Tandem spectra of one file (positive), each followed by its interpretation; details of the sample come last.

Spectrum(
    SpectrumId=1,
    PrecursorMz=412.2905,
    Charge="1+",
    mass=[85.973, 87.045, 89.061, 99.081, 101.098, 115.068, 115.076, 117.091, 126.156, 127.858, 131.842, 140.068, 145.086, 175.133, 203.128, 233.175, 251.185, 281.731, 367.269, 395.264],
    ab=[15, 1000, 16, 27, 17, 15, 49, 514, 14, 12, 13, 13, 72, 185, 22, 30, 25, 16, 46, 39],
    assignment=["", "C4H7O2+", "", "", "", "", "C6H11O2+", "C6H13O2+", "", "", "", "", "C7H13O3+", "C9H19O3+", "", "", "", "", "C18H39O7+ (loss of CH3NO)", ""]
)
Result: Likely formula C19H38O8 ([M+NH4]+, ion C19H42NO8+). (p = 0.97). It comes off at 7.7 min.
Possible structures for C19H38O8 [M+NH4]+ (probability): CC(O)COC(C)COC(C)COC(C)COC(C)COC(C)COC=O (in silico): 14%; CC(COC(C)COC(C)COC(C)COC(C)COC(C)CO)OC=O (in silico): 6%; something else: 80%

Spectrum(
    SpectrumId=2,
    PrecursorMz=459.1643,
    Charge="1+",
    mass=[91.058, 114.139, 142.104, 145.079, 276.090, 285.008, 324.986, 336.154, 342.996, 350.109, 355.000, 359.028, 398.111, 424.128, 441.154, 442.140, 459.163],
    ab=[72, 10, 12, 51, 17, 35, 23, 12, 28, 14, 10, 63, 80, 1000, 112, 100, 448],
    assignment=["C4H11S+", "", "", "C6H13N2S+", "", "", "", "", "", "", "", "", "", "C26H19FN3S+ (loss of H2O + NH3)", "C26H22FN4S+ (loss of H2O)", "C26H21FN3OS+ (loss of NH3)", "precursor"]
)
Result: Formula only (level 4): C26H23FN4OS, [M+H]+. It comes off at 7.8 min.

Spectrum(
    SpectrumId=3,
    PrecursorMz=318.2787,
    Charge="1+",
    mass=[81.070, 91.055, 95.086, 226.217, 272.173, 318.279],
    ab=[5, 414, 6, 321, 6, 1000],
    assignment=["", "C7H7+", "", "C14H28NO+ (loss of C7H8)", "", "precursor"]
)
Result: Likely formula C21H36NO ([M]+, ion C21H36NO+). Likely class: Benzene and substituted derivatives. (p = 0.92). It comes off at 7.8 min.
Possible structures for C21H36NO [M]+ (probability): CC(=O)CCCCCCCCCC[N+](C)(C)Cc1ccccc1 (in silico): 23%; something else: 77%

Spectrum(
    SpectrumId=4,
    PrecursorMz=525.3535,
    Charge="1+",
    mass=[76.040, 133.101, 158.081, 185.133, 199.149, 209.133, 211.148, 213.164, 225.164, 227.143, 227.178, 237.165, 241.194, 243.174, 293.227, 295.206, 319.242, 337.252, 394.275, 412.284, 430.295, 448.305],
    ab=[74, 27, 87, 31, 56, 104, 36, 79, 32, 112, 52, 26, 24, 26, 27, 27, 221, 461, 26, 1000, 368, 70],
    assignment=["C2H6NO2+", "", "C7H12NO3+", "", "C15H19+", "C16H17+", "", "C16H21+", "", "C16H19O+", "", "", "", "", "", "", "", "", "", "C26H38NO3+ (loss of C2H11NO4)", "C26H40NO4+ (loss of C2H9NO3)", ""]
)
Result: Likely formula C28H45NO7 ([M+NH4]+, ion C28H49N2O7+). Likely class: Steroids and steroid derivatives. (p = 0.95). It comes off at 7.9 min.

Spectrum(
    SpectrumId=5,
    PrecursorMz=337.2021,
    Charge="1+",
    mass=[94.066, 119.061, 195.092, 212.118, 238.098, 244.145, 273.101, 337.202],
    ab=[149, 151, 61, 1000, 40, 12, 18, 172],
    assignment=["C6H8N+", "C7H7N2+", "C13H11N2+ (loss of C7H14N2O)", "C13H14N3+ (loss of C7H11NO)", "C14H12N3O+ (loss of C6H13N)", "", "", "precursor"]
)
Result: Likely formula C20H24N4O ([M+H]+, ion C20H25N4O+). (p = 0.82). It comes off at 8.0 min.
Possible structures for C20H24N4O [M+H]+ (probability): O=C(NC(=Nc1ccccc1)Nc1ccccc1)NC1CCCCC1 (in silico): 19%; something else: 81%

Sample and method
Instrument: Q Exactive
Run type: blank
Method: C18 reverse phase, Q Exactive
Dataset: DOM samples from Aruba 2019
Repository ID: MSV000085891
